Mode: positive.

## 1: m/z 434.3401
55.0546  3% | 67.0544  3% | 69.0701  6% C5H9+ | 79.0543  3% | 81.0700  11% C6H9+ | 83.0855  3% | 95.0856  7% C7H11+ | 107.0493  3% | 107.0857  4% | 108.0572  8% | 109.0651  6% C7H9O+ | 109.1014  10% C8H13+ | 121.0651  8% C8H9O+ | 123.0440  3% | 123.1171  3% | 136.0522  27% | 137.0600  75% C8H9O2+ | 138.0678  28% | 149.0599  5% C9H9O2+ | 149.0962  5% C10H13O+ | 150.0679  11% | 163.0756  7% C10H11O2+ | 175.0754  5% C11H11O2+ | 177.0914  54% C11H13O2+ | 191.1069  4% C12H15O2+ | 398.3176  25% C25H40N3O+ (loss of 2 H2O) | 416.3287  100% C25H42N3O2+ (loss of H2O) | 434.3397  14% precursor
Call: Level 4: C25H43N3O3 | [M+H]+. Retention time: 8.2 min.

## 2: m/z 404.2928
67.0544  2% | 69.0700  2% | 81.0700  2% | 93.0700  2% | 95.0857  7% C7H11+ | 105.0703  3% | 107.0494  3% | 109.1012  1% | 121.0651  2% | 122.0729  8% | 123.0806  9% C8H11O+ | 135.0807  4% | 137.0599  2% | 138.0679  2% | 150.0678  19% C7H8N3O+ | 151.0756  100% C9H11O2+ | 152.0835  6% | 163.1122  2% | 164.0837  4% | 173.0959  4% | 175.0760  3% | 177.0911  4% | 187.1118  4% C13H15O+ | 189.0911  3% | 191.1069  16% C12H15O2+ | 358.2869  2% | 386.2813  14% C23H36N3O2+ (loss of H2O) | 404.2922  78% precursor
Call: Ion C23H38N3O3+; neutral C23H37N3O3, RDBE 7; structure open. Retention time: 8.3 min.

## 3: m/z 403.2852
55.0545  5% C4H7+ | 60.0070  5% | 67.0545  5% C5H7+ | 69.0700  12% C5H9+ | 72.0578  5% | 81.0701  9% C6H9+ | 95.0856  19% C7H11+ | 121.1021  6% C9H13+ | 122.0877  6% | 123.0803  10% C8H11O+ | 133.1008  5% C10H13+ | 151.0756  100% C9H11O2+ | 159.0800  6% C11H11O+ | 159.1168  6% C12H15+ | 167.1090  5% | 176.0659  5% | 176.0837  6% | 177.0915  40% C11H13O2+ | 189.0914  16% C12H13O2+ | 191.0913  5% | 191.1062  31% C12H15O2+ | 205.1229  22% C13H17O2+ | 252.9296  6% | 385.2736  17% C25H37O3+ (loss of H2O)
Call: Composition C25H39O4+; not identified further. Likely class: Prenol lipids. Estimated probability 0.99. Retention time: 8.3 min.

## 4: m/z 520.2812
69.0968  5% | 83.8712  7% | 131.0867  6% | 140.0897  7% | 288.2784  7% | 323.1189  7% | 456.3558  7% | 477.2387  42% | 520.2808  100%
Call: Not annotated. Retention time: 8.4 min.

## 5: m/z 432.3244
55.0545  5% C4H7+ | 69.0700  12% C5H9+ | 81.0699  9% C6H9+ | 83.0855  5% C6H11+ | 93.0698  5% C7H9+ | 95.0857  8% C7H11+ | 105.0700  12% C8H9+ | 107.0491  4% C7H7O+ | 108.0571  7% C5H6N3+ | 109.0650  6% C7H9O+ | 109.1015  4% C8H13+ | 121.0650  14% C8H9O+ | 122.0728  5% | 136.0522  30% | 137.0600  90% C8H9O2+ | 138.0678  31% | 149.0961  9% C10H13O+ | 150.0679  15% | 159.0811  6% C11H11O+ | 161.0601  7% C10H9O2+ | 161.0965  6% C11H13O+ | 163.0757  8% C10H11O2+ | 173.0967  6% C12H13O+ | 175.0760  11% C11H11O2+ | 177.0913  66% C11H13O2+ | 386.3181  21% C24H40N3O+ (loss of CH2O2) | 414.3130  50% C25H40N3O2+ (loss of H2O) | 432.3235  100% precursor
Call: Formula C25H41N3O3 ([M+H]+), rings plus double bonds: 7. No structure assigned. Retention time: 8.7 min.

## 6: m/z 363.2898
55.0545  6% C4H7+ | 60.0516  6% | 69.0700  9% C5H9+ | 71.9403  7% | 80.8860  6% | 81.0700  11% C6H9+ | 84.0217  6% | 84.9161  7% | 95.0855  8% C7H11+ | 97.0652  10% C6H9O+ | 109.0649  10% C7H9O+ | 123.0805  54% C8H11O+ | 179.1431  41% C12H19O+ | 227.0152  8% | 277.7710  7% | 320.2439  7% | 363.2896  100% precursor
Call: Composition C23H39O3+; not identified further. Likely class: Fatty Acyls. Estimated probability 1.00. Retention time: 8.8 min.

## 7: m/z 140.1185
53.9856  3% | 55.0293  10% C2H3N2+ (loss of C5H11N) | 57.9351  4% | 58.0654  100% C3H8N+ (loss of C4H6N2) | 67.9870  3% | 69.0699  14% C5H9+ (loss of C2H5N3) | 70.0652  16% C4H8N+ (loss of C3H6N2) | 72.0809  10% C4H10N+ (loss of C3H4N2) | 79.8802  3% | 83.0605  34% C4H7N2+ (loss of C3H7N) | 101.8552  3% | 116.9721  18% | 123.0921  7% C7H11N2+ (loss of NH3) | 140.1179  9% precursor
Call: Ion C7H14N3+, likely [M+H]+ of C7H13N3; structure open. Estimated probability 0.94. Retention time: 9.0 min.
Candidates for C7H13N3 [M+H]+, with the chance of each: Triazabicyclodecene, C1CN=C2NCCCN2C1: 0.23; other: 0.77

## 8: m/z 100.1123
53.0390  1% | 55.0545  59% C4H7+ (loss of C2H7N) | 57.0701  6% C4H9+ (loss of C2H5N) | 58.0290  8% | 58.0652  6% C3H8N+ (loss of C3H6) | 59.0830  1% | 60.0463  1% | 65.9042  1% | 69.0335  6% | 72.0808  10% C4H10N+ (loss of C2H4) | 82.0651  3% | 83.0856  100% C6H11+ (loss of NH3) | 89.8592  1% | 91.9547  1% | 98.0599  1% | 100.1121  61% precursor
Call: Composition C6H14N+; not identified further. Likely class: Organonitrogen compounds. Estimated probability 1.00. Retention time: 9.2 min.

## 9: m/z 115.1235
55.0547  18% C4H7+ (loss of C2H8N2) | 57.0847  2% | 57.9601  1% | 58.0655  2% | 70.0654  3% | 72.0810  100% C4H10N+ (loss of C2H5N) | 74.0967  19% C4H12N+ (loss of C2H3N) | 98.0969  9% C6H12N+ (loss of NH3) | 115.1235  7% precursor
Call: Ion C6H15N2+, likely [M+H]+ of C6H14N2; structure open. Estimated probability 0.97. Retention time: 9.5 min.

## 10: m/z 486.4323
55.0547  6% C4H7+ | 67.0546  8% C5H7+ | 69.0702  13% C5H9+ | 79.0545  7% C6H7+ | 81.0702  26% C6H9+ | 93.0702  19% C7H9+ | 95.0493  12% C6H7O+ | 95.0860  29% C7H11+ | 105.0699  8% C8H9+ | 107.0861  29% C8H11+ | 109.1016  46% C8H13+ | 111.0811  6% C7H11O+ | 119.0857  22% C9H11+ | 121.1020  25% C9H13+ | 123.1173  26% C9H15+ | 133.1017  18% C10H13+ | 135.1171  34% C10H15+ | 137.1333  7% C10H17+ | 147.1171  15% C11H15+ | 163.1489  7% C12H19+ | 191.1794  12% C14H23+ | 203.1802  17% C15H23+ | 233.1909  48% C16H25O+ | 369.4524  7% | 405.3540  12% C30H45+ (loss of C2H11NO2) | 423.3626  100% C30H47O+ (loss of C2H9NO) | 423.4147  10% | 441.3734  18% C30H49O2+ (loss of C2H7N)
Call: Composition C32H56NO2+; not identified further. Estimated probability 0.95. Retention time: 9.6 min.

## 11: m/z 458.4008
55.0548  6% C4H7+ | 67.0547  16% C5H7+ | 69.0701  12% C5H9+ | 76.9224  6% | 81.0701  37% C6H9+ | 93.0702  23% C7H9+ | 95.0495  17% C6H7O+ | 95.0857  45% C7H11+ | 105.0702  13% C8H9+ | 107.0860  31% C8H11+ | 109.1014  48% C8H13+ | 111.1172  9% C8H15+ | 119.0864  16% C9H11+ | 121.1016  36% C9H13+ | 123.0806  6% C8H11O+ | 123.1172  31% C9H15+ | 133.1019  19% C10H13+ | 135.1173  37% C10H15+ | 147.1178  13% C11H15+ | 161.1340  9% C12H17+ | 177.1663  8% | 187.1487  9% C14H19+ | 191.1796  13% C14H23+ | 203.1799  23% C15H23+ | 233.1908  69% C16H25O+ | 289.2545  10% C20H33O+ | 423.3629  100% C30H47O+ (loss of H2O + NH3) | 441.3729  20% C30H49O2+ (loss of NH3)
Call: Ion C30H52NO2+, likely [M+NH4]+ of C30H48O2; structure open. Likely class: Prenol lipids. Estimated probability 0.78. Retention time: 9.6 min.

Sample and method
Source: Mus musculus
Acquired on: Q Exactive
Study: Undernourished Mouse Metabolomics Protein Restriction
